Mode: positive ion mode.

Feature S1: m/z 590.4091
59.0495 (12, C3H7O+), 73.0285 (5, C3H5O2+), 87.0439 (13, C4H7O2+), 89.0595 (100, C4H9O2+), 103.0752 (9, C5H11O2+), 133.0855 (67), 147.1012 (7, C7H15O3+), 177.1118 (17), 545.3550 (9), 590.4091 (79, C27H60NO12+ (precursor))
Which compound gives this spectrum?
C27H60NO12+; most likely C27H56O12 as [M+NH4]+. No structure assigned. Class: Organooxygen compounds. tR 4.2 min.

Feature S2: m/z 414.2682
59.0495 (14, C3H7O+), 73.0285 (100, C3H5O2+), 87.0439 (22, C4H7O2+), 89.0595 (17, C4H9O2+), 133.0855 (8), 147.1015 (6, C7H15O3+), 369.2478 (6, C17H37O8+ (CH3NO lost)), 373.1988 (19), 397.2415 (29, C18H37O9+ (NH3 lost)), 414.2733 (14, C18H40NO9+ (precursor))
Identity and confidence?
Ion formula probably C18H40NO9+. tR 4.2 min.

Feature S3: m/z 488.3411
59.0495 (59, C3H7O+), 87.0439 (10, C4H7O2+), 89.0595 (100, C4H9O2+), 101.0595 (13, C5H9O2+), 103.0751 (40, C5H11O2+), 133.0855 (42), 147.1012 (37, C7H15O3+), 191.1272 (7, C9H19O4+), 471.3155 (49, C22H47O10+ (NH3 lost)), 488.3424 (60, C22H50NO10+ (precursor))
Annotation?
C22H50NO10+; most likely C22H46O10 as [M+NH4]+. No structure assigned. Class: Organooxygen compounds. tR 4.2 min.
Chance of each structure for C22H46O10 [M+NH4]+: CCCOCCOCCOCCOCCOCCOCCOCCOCCOCCOC: 28% | COCCOCCOCCOCCOCCOCCOCCOCCOCCOC(C)C: 11% | none of these: 61%

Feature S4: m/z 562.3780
59.0495 (8, C3H7O+), 87.0439 (12, C4H7O2+), 89.0595 (100, C4H9O2+), 103.0750 (5, C5H11O2+), 131.0699 (4), 133.0855 (61), 147.1011 (5, C7H15O3+), 177.1116 (14), 545.3513 (15, C25H53O12+ (NH3 lost)), 562.3782 (34, C25H56NO12+ (precursor))
What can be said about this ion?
C25H56NO12+; most likely C25H52O12 as [M+NH4]+. No structure assigned. tR 4.2 min.
Chance of each structure for C25H52O12 [M+NH4]+: CC(C)OCCOCCOCCOCCOCCOCCOCCOCCOCCOCCOCCO: 6% | CCOCCOCCOCCOCCOCCOCCOCCOCCOCCOCCOCCOC: 5% | CC(COCCOCCOCCOCCOCCO)OCC(C)OCC(C)OCCOCCOCCO (in silico): 4% | none of these: 85%

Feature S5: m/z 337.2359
107.0852 (7, C8H11+), 121.1008 (10, C9H13+), 149.0958 (8, C10H13O+ (C10H20O3 lost)), 271.2046 (11, C19H27O+ (CH6O3 lost)), 283.2046 (9, C20H27O+ (3 H2O lost)), 289.2151 (41, C19H29O2+ (CH4O2 lost)), 291.1256 (18), 301.2150 (16, C20H29O2+ (2 H2O lost)), 319.2258 (45, C20H31O3+ (H2O lost)), 337.2358 (100, C20H33O4+ (precursor))
What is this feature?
C20H33O4+; most likely C20H32O4 as [M+H]+. No structure assigned. tR 4.2 min.

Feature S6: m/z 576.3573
59.0495 (15, C3H7O+), 87.0439 (26, C4H7O2+), 89.0595 (34, C4H9O2+), 103.0387 (100, C4H7O3+), 103.0749 (6, C5H11O2+), 117.0544 (11, C5H9O3+), 133.0856 (19), 147.0650 (7, C6H11O4+), 559.3297 (7, C25H51O13+ (NH3 lost)), 576.3587 (31, C25H54NO13+ (precursor))
Identity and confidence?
C25H54NO13+; most likely C25H50O13 as [M+NH4]+. No structure assigned. tR 4.2 min.

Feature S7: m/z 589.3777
59.0495 (14, C3H7O+), 87.0439 (15, C4H7O2+), 89.0596 (100, C4H9O2+), 101.0595 (5, C5H9O2+), 103.0751 (7, C5H11O2+), 133.0856 (56), 147.1012 (8, C7H15O3+), 177.1117 (15), 191.1271 (5, C9H19O4+), 589.3784 (16, C27H57O13+ (precursor))
What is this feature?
The ion is C27H57O13+. tR 4.3 min.

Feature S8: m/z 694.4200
59.0495 (9, C3H7O+), 87.0440 (23, C4H7O2+), 89.0595 (49, C4H9O2+), 103.0387 (100, C4H7O3+), 103.0752 (5, C5H11O2+), 117.0544 (4, C5H9O3+), 133.0855 (29), 147.0649 (8, C6H11O4+), 177.1126 (6), 694.4214 (16, C30H64NO16+ (precursor))
Annotation?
C30H64NO16+; most likely C30H60O16 as [M+NH4]+. No structure assigned. Class: Carboxylic acids and derivatives. tR 4.3 min.
Chance of each structure for C30H60O16 [M+NH4]+: CCOC(=O)COCCOCCOCCOCCOCCOCCOCCOCCOCCOCCOCCOCCOCCO (in silico): 11% | COCCOCCOCCOCCOCCOCCOCCOCCOCCOCCOCCOCCOCCOCC(=O)OC: 4% | none of these: 85%

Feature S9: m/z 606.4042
59.0495 (8, C3H7O+), 87.0439 (14, C4H7O2+), 89.0595 (100, C4H9O2+), 103.0751 (6, C5H11O2+), 131.0701 (4), 133.0856 (57), 147.1012 (6, C7H15O3+), 177.1117 (11), 589.3777 (9, C27H57O13+ (NH3 lost)), 606.4047 (26, C27H60NO13+ (precursor))
Which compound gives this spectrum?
C27H60NO13+; most likely C27H56O13 as [M+NH4]+. No structure assigned. Class: Organooxygen compounds. tR 4.3 min.

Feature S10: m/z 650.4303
59.0494 (11, C3H7O+), 87.0439 (14, C4H7O2+), 89.0595 (100, C4H9O2+), 103.0751 (5, C5H11O2+), 131.0699 (4), 133.0855 (53), 147.1011 (7, C7H15O3+), 177.1116 (10), 633.4045 (4), 650.4303 (17, C29H64NO14+ (precursor))
Which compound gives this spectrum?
C29H64NO14+; most likely C29H60O14 as [M+NH4]+. No structure assigned. tR 4.4 min.

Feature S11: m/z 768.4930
59.0495 (4, C3H7O+), 87.0439 (18, C4H7O2+), 89.0596 (100, C4H9O2+), 103.0751 (3), 131.0700 (4, C6H11O3+), 133.0856 (54), 147.1013 (2), 175.0962 (3), 177.1118 (11), 768.4928 (6, C34H74NO17+ (precursor))
What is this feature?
C34H74NO17+; most likely C34H70O17 as [M+NH4]+. No structure assigned. Class: Organooxygen compounds. tR 4.4 min.
Chance of each structure for C34H70O17 [M+NH4]+: CCC(CO)(COCCOCCOCCOCCOCCOCCOCCO)COCCOCCOCCOCCOCCOCCOCCO (in silico): 7% | CCC(COCCOCCOCCOCCO)(COCCOCCOCCOCCOCCO)COCCOCCOCCOCCOCCO (in silico): 4% | none of these: 89%

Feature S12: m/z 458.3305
59.0495 (100, C3H7O+), 73.0285 (21, C3H5O2+), 87.0439 (12, C4H7O2+), 89.0596 (63, C4H9O2+), 103.0751 (55, C5H11O2+), 133.0856 (15), 147.1013 (24, C7H15O3+), 161.1170 (16, C8H17O3+), 441.3067 (67), 458.3371 (40)
Identity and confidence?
C21H48NO9+; most likely C21H44O9 as [M+NH4]+. No structure assigned. tR 4.5 min.
Chance of each structure for C21H44O9 [M+NH4]+: CCCCOCCOCCOCCOCCOCCOCCOCCOCCOC: 17% | none of these: 83%

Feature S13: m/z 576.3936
59.0495 (14, C3H7O+), 87.0439 (11, C4H7O2+), 89.0595 (100, C4H9O2+), 101.0595 (5, C5H9O2+), 103.0751 (9, C5H11O2+), 133.0855 (60), 147.1012 (8, C7H15O3+), 177.1117 (11), 559.3673 (13, C26H55O12+ (NH3 lost)), 576.3941 (34, C26H58NO12+ (precursor))
Annotation?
C26H58NO12+; most likely C26H54O12 as [M+NH4]+. No structure assigned. tR 4.6 min.
Chance of each structure for C26H54O12 [M+NH4]+: COCCOCCOCCOCCOCCOCCOCCOCCOCCOCCOCCOC(C)C: 21% | CCCOCCOCCOCCOCCOCCOCCOCCOCCOCCOCCOCCOC: 9% | CCCOCCOCCOCCOCC(COCCOCCOCCOC)OCCOCCOCCOC: 4% | none of these: 66%

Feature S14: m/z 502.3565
59.0495 (100, C3H7O+), 73.0285 (17, C3H5O2+), 87.0440 (14, C4H7O2+), 89.0595 (95, C4H9O2+), 101.0595 (16, C5H9O2+), 103.0751 (61, C5H11O2+), 133.0856 (31), 147.1012 (41, C7H15O3+), 485.3320 (51, C23H49O10+ (NH3 lost)), 502.3604 (67, C23H52NO10+ (precursor))
Which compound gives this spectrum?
C23H52NO10+; most likely C23H48O10 as [M+NH4]+. No structure assigned. Class: Organooxygen compounds. tR 4.6 min.
Chance of each structure for C23H48O10 [M+NH4]+: CCCCOCCOCCOCCOCCOCCOCCOCCOCCOCCOC: 20% | none of these: 80%

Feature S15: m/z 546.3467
59.0495 (8, C3H7O+), 73.0285 (100, C3H5O2+), 87.0439 (16, C4H7O2+), 89.0595 (17, C4H9O2+), 117.0543 (3), 133.0856 (9), 147.1011 (3), 205.1065 (4), 529.3195 (6, C24H49O12+ (NH3 lost)), 546.3466 (25, C24H52NO12+ (precursor))
Best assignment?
C24H52NO12+; most likely C24H48O12 as [M+NH4]+. No structure assigned. tR 4.6 min.
Chance of each structure for C24H48O12 [M+NH4]+: CCOC(=O)CCOCCOCCOCCOCCOCCOCCOCCOCCOCCOC: 12% | none of these: 88%

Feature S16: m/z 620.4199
59.0495 (11, C3H7O+), 87.0439 (12, C4H7O2+), 89.0596 (100, C4H9O2+), 101.0595 (4, C5H9O2+), 103.0751 (7, C5H11O2+), 133.0856 (53), 147.1012 (6, C7H15O3+), 177.1118 (12), 603.3940 (7, C28H59O13+ (NH3 lost)), 620.4207 (22, C28H62NO13+ (precursor))
Annotation?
C28H62NO13+; most likely C28H58O13 as [M+NH4]+. No structure assigned. tR 4.7 min.

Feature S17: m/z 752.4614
59.0495 (10, C3H7O+), 87.0440 (22, C4H7O2+), 89.0595 (49, C4H9O2+), 103.0388 (100, C4H7O3+), 117.0549 (5, C5H9O3+), 131.0704 (6, C6H11O3+), 133.0856 (30), 147.0651 (10, C6H11O4+), 177.1121 (5), 752.4591 (7, C33H70NO17+ (precursor))
What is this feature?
C33H70NO17+; most likely C33H66O17 as [M+NH4]+. No structure assigned. tR 4.7 min.

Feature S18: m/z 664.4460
59.0495 (12, C3H7O+), 87.0439 (13, C4H7O2+), 89.0596 (100, C4H9O2+), 101.0595 (5, C5H9O2+), 103.0751 (7, C5H11O2+), 133.0856 (55), 147.1011 (7, C7H15O3+), 177.1117 (11), 647.4200 (4, C30H63O14+ (NH3 lost)), 664.4465 (19, C30H66NO14+ (precursor))
Annotation?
C30H66NO14+; most likely C30H62O14 as [M+NH4]+. No structure assigned. tR 4.7 min.

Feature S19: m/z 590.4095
59.0495 (58, C3H7O+), 73.0285 (52, C3H5O2+), 87.0439 (18, C4H7O2+), 89.0595 (100, C4H9O2+), 101.0595 (12, C5H9O2+), 103.0751 (32, C5H11O2+), 133.0856 (41), 147.1012 (20, C7H15O3+), 573.3853 (10), 590.4124 (33, C27H60NO12+ (precursor))
Identity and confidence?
C27H60NO12+; most likely C27H56O12 as [M+NH4]+. No structure assigned. tR 4.8 min.

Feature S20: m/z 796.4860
59.0495 (9, C3H7O+), 87.0440 (23, C4H7O2+), 89.0596 (57, C4H9O2+), 103.0388 (100, C4H7O3+), 117.0545 (3), 131.0701 (3), 133.0855 (27), 147.0650 (9, C6H11O4+), 177.1116 (7), 796.4904 (7, C35H74NO18+ (precursor))
Identity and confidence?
C35H74NO18+; most likely C35H70O18 as [M+NH4]+. No structure assigned. tR 4.8 min.

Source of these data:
Organisms in the study include: Phaeomoniella chlamydospora, Phaeoacremonium aleophilum, Eutypa lata
Acquired on: Q Exactive
Material: fungal culture extract
Title: Fungal Siderophores
Tags: Wine, Fungus, Siderophore
